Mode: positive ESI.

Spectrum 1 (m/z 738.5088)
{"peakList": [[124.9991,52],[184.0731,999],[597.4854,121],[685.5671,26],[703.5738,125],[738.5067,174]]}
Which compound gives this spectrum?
Composition C41H73NO8P+; not identified further. It comes off at 353 s.
Peak assignments: 124.9991 C2H6O4P+; 184.0731 C5H15NO4P+; 738.5067 C41H73NO8P+ precursor

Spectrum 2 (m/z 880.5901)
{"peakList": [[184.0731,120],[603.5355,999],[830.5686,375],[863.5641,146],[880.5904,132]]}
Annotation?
Ion C45H87NO13P+, likely [M+NH4]+ of C45H83O13P; structure open. It comes off at 354 s.
Peak assignments: 184.0731 C5H15NO4P+; 603.5355 C39H71O4+; 863.5641 C45H84O13P+ (NH3 lost); 880.5904 C45H87NO13P+ precursor

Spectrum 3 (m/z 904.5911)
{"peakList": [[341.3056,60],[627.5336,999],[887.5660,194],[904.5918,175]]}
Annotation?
Ion C47H87NO13P+, likely [M+NH4]+ of C47H83O13P; structure open. It comes off at 355 s.
Peak assignments: 341.3056 C21H41O3+; 627.5336 C41H71O4+; 887.5660 C47H84O13P+ (NH3 lost); 904.5918 C47H87NO13P+ precursor

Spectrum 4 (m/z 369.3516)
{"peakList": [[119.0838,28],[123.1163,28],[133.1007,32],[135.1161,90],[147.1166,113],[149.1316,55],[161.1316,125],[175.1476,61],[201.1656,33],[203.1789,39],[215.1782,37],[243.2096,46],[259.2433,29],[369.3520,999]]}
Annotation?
Composition C27H45+; not identified further. It comes off at 365 s.
Peak assignments: 123.1163 C9H15+; 133.1007 C10H13+; 135.1161 C10H15+; 147.1166 C11H15+; 149.1316 C11H17+; 161.1316 C12H17+; 175.1476 C13H19+; 203.1789 C15H23+; 215.1782 C16H23+; 243.2096 C18H27+; 259.2433 C19H31+; 369.3520 C27H45+ precursor

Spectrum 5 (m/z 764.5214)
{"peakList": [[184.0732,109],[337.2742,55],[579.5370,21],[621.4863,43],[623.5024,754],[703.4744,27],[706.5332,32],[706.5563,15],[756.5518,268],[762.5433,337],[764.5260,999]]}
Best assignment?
Composition C43H75NO8P+; not identified further. It comes off at 366 s.
Peak assignments: 184.0732 C5H15NO4P+; 337.2742 C21H37O3+; 623.5024 C41H67O4+; 764.5260 C43H75NO8P+ precursor

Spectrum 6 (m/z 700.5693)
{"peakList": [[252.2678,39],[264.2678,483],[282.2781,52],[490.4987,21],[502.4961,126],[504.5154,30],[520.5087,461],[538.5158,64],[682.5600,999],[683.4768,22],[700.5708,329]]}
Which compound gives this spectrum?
[M+H]+ of HexCer 18:1;O2/16:0, C40H77NO8 (rule-based lipid annotation). It comes off at 373 s.
Peak assignments: 264.2678 C18H34N+; 282.2781 C18H36NO+; 502.4961 C34H64NO+; 520.5087 C34H66NO2+; 538.5158 C34H68NO3+; 682.5600 C40H76NO7+ (H2O lost); 700.5708 C40H78NO8+ precursor

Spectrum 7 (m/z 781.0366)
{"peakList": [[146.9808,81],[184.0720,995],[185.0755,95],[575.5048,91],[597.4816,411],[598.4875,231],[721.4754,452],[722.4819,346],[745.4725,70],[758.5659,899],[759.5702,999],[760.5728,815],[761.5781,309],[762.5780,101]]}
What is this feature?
No annotation. It comes off at 377 s.

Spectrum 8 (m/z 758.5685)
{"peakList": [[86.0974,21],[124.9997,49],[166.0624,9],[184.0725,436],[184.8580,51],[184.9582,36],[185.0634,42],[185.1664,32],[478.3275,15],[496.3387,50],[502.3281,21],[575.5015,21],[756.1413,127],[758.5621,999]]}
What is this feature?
PC 34:2, C42H80NO8P, [M+H]+; phosphatidylcholine by its class-specific fragments. Co-elutes with scan 7, which gives this ion as a fragment: possibly formed in the source. It comes off at 378 s.
Peak assignments: 86.0974 C5H12N+; 124.9997 C2H6O4P+; 184.0725 C5H15NO4P+; 496.3387 C24H51NO7P+; 502.3281 C26H49NO6P+; 575.5015 C37H67O4+; 758.5621 C42H81NO8P+ precursor

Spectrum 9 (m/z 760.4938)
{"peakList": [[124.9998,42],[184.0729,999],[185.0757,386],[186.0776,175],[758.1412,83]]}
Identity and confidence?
The ion is best explained as C43H71NO8P+. It comes off at 379 s.
Peak assignments: 124.9998 C2H6O4P+; 184.0729 C5H15NO4P+

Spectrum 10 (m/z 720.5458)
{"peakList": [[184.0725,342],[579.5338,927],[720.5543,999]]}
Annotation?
No confident match or formula. It comes off at 381 s.

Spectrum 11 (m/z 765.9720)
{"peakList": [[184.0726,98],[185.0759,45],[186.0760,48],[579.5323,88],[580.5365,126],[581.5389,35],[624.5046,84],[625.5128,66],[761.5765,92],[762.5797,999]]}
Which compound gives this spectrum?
Not annotated. It comes off at 382 s.

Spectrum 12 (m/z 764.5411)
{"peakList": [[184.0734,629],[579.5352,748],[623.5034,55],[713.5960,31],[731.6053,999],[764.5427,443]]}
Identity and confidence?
Fragments are those of a phosphatidylserine. Mass fits PS 34:0, C40H78NO10P, as [M+H]+. It comes off at 394 s.
Peak assignments: 579.5352 C37H71O4+; 764.5427 C40H79NO10P+ precursor

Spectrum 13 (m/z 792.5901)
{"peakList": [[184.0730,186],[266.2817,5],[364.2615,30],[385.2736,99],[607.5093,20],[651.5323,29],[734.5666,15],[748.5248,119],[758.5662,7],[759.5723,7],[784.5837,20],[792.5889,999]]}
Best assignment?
ether phosphatidylcholine; PC O-38:6; C46H82NO7P; [M+H]+. It comes off at 397 s.
Peak assignments: 184.0730 C5H15NO4P+; 748.5248 C43H75NO7P+ (C3H8 lost); 792.5889 C46H83NO7P+ precursor

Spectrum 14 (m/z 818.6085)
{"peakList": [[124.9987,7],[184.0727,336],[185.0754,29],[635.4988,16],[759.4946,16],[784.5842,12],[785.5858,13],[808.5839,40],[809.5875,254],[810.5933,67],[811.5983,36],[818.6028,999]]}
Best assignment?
ether phosphatidylcholine; PC O-40:7; C48H84NO7P; [M+H]+. It comes off at 398 s.
Peak assignments: 184.0727 C5H15NO4P+; 818.6028 C48H85NO7P+ precursor

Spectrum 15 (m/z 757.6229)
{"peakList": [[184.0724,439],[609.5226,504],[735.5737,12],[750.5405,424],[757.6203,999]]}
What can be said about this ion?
[M+H]+ of SM 38:2;O2, C43H85N2O6P (rule-based lipid annotation). Only the total of carbons and double bonds is known. It comes off at 404 s.
Peak assignments: 184.0724 C5H15NO4P+; 757.6203 C43H86N2O6P+ precursor

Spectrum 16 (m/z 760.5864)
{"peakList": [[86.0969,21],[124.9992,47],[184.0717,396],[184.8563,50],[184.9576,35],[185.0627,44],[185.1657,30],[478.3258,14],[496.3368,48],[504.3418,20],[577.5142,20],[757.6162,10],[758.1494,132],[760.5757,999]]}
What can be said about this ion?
Level 3: PC 34:1 | C42H82NO8P | [M+H]+. It comes off at 404 s.
Peak assignments: 86.0969 C5H12N+; 124.9992 C2H6O4P+; 184.0717 C9H12O4+•; 496.3368 C24H51NO7P+; 504.3418 C26H51NO6P+; 760.5757 C42H83NO8P+ precursor

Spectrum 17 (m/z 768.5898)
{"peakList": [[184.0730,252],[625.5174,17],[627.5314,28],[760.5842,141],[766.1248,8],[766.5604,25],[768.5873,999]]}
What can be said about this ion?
[M+H]+ of PC O-36:4, C44H82NO7P (rule-based lipid annotation). Only the total of carbons and double bonds is known. It comes off at 405 s.
Peak assignments: 184.0730 C5H15NO4P+; 627.5314 C41H71O4+; 768.5873 C44H83NO7P+ precursor

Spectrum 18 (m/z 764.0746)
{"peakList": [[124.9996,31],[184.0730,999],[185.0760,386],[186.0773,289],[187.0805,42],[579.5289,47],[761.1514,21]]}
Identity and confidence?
Unknown. It comes off at 407 s.

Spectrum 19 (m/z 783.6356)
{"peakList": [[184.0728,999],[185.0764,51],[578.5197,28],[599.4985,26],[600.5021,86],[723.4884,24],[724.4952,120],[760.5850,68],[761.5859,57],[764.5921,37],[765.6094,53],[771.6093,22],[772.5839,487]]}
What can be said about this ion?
Lipid: SM 40:3;O2 (C45H87N2O6P, [M+H]+). It comes off at 408 s.
Peak assignments: 184.0728 C5H15NO4P+

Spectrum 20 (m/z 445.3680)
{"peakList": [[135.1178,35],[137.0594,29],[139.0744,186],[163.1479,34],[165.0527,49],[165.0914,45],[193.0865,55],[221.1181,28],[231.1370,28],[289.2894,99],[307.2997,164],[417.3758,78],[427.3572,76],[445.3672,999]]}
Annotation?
Composition C29H49O3+; not identified further. It comes off at 409 s.
Peak assignments: 137.0594 C8H9O2+; 139.0744 C8H11O2+; 163.1479 C12H19+; 165.0914 C10H13O2+; 193.0865 C11H13O3+; 221.1181 C13H17O3+; 231.1370 C15H19O2+; 289.2894 C21H37+; 307.2997 C21H39O+; 427.3572 C29H47O2+ (H2O lost); 445.3672 C29H49O3+ precursor

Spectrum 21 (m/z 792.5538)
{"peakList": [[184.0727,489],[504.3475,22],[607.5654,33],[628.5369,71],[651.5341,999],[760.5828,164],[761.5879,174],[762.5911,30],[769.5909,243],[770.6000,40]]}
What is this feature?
Composition C45H79NO8P+; not identified further. It comes off at 411 s.
Peak assignments: 184.0727 C5H15NO4P+; 651.5341 C43H71O4+

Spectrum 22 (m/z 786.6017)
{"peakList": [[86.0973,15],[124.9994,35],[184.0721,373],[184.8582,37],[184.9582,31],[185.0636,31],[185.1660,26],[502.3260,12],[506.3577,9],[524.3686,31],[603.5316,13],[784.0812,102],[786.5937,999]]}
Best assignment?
Fragments are those of a phosphatidylcholine. Mass fits PC 36:2, C44H84NO8P, as [M+H]+. It comes off at 414 s.
Peak assignments: 124.9994 C2H6O4P+; 184.0721 C5H15NO4P+; 524.3686 C26H55NO7P+; 786.5937 C44H85NO8P+ precursor

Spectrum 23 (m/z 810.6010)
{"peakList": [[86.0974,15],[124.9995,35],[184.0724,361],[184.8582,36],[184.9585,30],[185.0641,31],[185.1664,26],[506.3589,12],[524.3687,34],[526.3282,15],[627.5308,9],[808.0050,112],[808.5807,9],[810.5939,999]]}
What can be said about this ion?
Lipid: PC 38:4 (C46H84NO8P, [M+H]+). It comes off at 415 s.
Peak assignments: 86.0974 C5H12N+; 124.9995 C2H6O4P+; 184.0724 C5H15NO4P+; 524.3687 C26H55NO7P+; 526.3282 C28H49NO6P+; 810.5939 C46H85NO8P+ precursor

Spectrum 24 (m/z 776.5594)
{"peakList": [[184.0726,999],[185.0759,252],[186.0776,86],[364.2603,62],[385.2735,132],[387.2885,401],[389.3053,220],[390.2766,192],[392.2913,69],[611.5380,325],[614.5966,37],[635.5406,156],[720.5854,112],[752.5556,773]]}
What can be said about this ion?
Composition C45H79NO7P+; not identified further. Class: Glycerophospholipids. It comes off at 428 s.
Peak assignments: 184.0726 C5H15NO4P+; 364.2603 C18H39NO4P+; 387.2885 C25H39O3+; 389.3053 C25H41O3+; 392.2913 C20H43NO4P+; 611.5380 C41H71O3+; 635.5406 C43H71O3+

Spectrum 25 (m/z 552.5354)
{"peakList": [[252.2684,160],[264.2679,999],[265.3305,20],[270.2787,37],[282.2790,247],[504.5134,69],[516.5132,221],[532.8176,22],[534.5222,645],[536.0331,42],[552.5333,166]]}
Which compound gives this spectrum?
Cer 18:1;O2/17:0, C35H69NO3, [M+H]+; ceramide by its class-specific fragments. It comes off at 430 s.
Peak assignments: 252.2684 C17H34N+; 264.2679 C18H34N+; 282.2790 C18H36NO+; 504.5134 C34H66NO+ (CH4O2 lost); 516.5132 C35H66NO+ (2 H2O lost); 534.5222 C35H68NO2+ (H2O lost); 552.5333 C35H70NO3+ precursor

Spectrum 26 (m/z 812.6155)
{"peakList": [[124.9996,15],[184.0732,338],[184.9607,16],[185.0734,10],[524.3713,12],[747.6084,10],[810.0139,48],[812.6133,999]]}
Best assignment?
Level 3: PC 38:3 | C46H86NO8P | [M+H]+. It comes off at 433 s.
Peak assignments: 124.9996 C2H6O4P+; 184.0732 C5H15NO4P+; 812.6133 C46H87NO8P+ precursor

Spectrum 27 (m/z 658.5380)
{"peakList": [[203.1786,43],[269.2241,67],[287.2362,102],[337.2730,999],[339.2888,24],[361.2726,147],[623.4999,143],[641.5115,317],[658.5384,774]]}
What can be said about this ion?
[M+NH4]+ of DG 18:2_20:4, C41H68O5 (rule-based lipid annotation). Double-bond positions are not determined. It comes off at 437 s.
Peak assignments: 203.1786 C15H23+; 287.2362 C20H31O+; 337.2730 C21H37O3+; 361.2726 C23H37O3+; 623.4999 C41H67O4+ (H2O + NH3 lost); 641.5115 C41H69O5+ (NH3 lost); 658.5384 C41H72NO5+ precursor

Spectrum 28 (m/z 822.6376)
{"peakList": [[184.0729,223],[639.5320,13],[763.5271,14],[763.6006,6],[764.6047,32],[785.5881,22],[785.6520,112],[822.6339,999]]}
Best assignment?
Lipid: PC O-40:5 (C48H88NO7P, [M+H]+). It comes off at 438 s.
Peak assignments: 184.0729 C5H15NO4P+; 764.6047 C46H85O6P+•; 822.6339 C48H89NO7P+ precursor

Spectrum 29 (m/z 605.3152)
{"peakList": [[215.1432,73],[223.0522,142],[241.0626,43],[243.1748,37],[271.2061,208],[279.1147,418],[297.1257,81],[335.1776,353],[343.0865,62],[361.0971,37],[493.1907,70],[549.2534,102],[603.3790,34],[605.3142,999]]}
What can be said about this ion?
Formula C33H50O6P2, ion [M+H]+. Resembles Bis (2,4-di-tert-butylphenyl) pentaerythritol diphosphite (CC(C)(C)c1ccc(OP2OCC3(CO2)COP(Oc2ccc(C(C)(C)C)cc2C(C)(C)C)OC3)c(C(C)(C)C)c1) but not peak for peak; possibly an isomer. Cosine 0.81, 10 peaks. It comes off at 439 s.
Peak assignments: 215.1432 C15H19O+; 223.0522 C11H12O3P+; 243.1748 C17H23O+; 271.2061 C19H27O+; 279.1147 C15H20O3P+; 335.1776 C19H28O3P+; 605.3142 C33H51O6P2+ precursor

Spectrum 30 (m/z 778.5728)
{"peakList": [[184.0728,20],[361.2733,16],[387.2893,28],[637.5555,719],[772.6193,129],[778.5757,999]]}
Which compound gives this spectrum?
Composition C45H81NO7P+; not identified further. It comes off at 441 s.
Peak assignments: 637.5555 C43H73O3+; 778.5757 C45H81NO7P+ precursor

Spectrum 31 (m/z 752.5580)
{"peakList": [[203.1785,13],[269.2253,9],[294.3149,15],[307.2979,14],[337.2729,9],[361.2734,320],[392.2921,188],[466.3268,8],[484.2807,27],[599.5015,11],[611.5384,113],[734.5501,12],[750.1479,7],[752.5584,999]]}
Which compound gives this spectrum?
[M+H]+ of PE O-38:5, C43H78NO7P. It comes off at 443 s.
Peak assignments: 294.3149 C20H40N+; 307.2979 C21H39O+; 361.2734 C23H37O3+; 484.2807 C25H43NO6P+; 611.5384 C41H71O3+; 752.5584 C43H79NO7P+ precursor

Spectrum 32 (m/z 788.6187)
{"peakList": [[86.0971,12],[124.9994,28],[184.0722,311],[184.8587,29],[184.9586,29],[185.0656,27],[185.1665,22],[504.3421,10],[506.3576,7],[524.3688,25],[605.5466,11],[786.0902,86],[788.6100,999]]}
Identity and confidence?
Fragments are those of a phosphatidylcholine. Mass fits PC 36:1, C44H86NO8P, as [M+H]+. Only the total of carbons and double bonds is known. It comes off at 445 s.
Peak assignments: 124.9994 C2H6O4P+; 184.0722 C5H15NO4P+; 524.3688 C26H55NO7P+; 788.6100 C44H87NO8P+ precursor

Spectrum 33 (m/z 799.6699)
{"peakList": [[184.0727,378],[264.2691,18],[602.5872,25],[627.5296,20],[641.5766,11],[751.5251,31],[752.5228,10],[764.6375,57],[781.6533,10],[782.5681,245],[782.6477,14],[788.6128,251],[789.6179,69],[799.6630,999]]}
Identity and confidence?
Fragments are those of a sphingomyelin. Mass fits SM 41:2;O2, C46H91N2O6P, as [M+H]+. Sum composition; the individual chains are not resolved. It comes off at 448 s.
Peak assignments: 184.0727 C5H15NO4P+; 264.2691 C18H34N+; 602.5872 C40H76NO2+; 799.6630 C46H92N2O6P+ precursor

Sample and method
Organism: Mus musculus
Material: plasma
Time: 10 months
Treatment: maternal Mediterranean high-fat diet, no BPA
Data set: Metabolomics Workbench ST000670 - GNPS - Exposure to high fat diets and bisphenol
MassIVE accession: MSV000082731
